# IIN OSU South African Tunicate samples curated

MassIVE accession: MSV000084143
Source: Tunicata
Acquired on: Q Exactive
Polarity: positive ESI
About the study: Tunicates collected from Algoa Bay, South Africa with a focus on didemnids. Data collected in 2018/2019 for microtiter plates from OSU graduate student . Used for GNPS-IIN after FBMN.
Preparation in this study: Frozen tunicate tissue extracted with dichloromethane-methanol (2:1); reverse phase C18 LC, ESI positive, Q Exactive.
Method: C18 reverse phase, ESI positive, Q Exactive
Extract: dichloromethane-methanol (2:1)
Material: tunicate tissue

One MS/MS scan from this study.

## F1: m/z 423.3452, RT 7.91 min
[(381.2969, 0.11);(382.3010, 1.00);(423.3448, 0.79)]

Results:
F1 (423.3452): No confident match or formula.
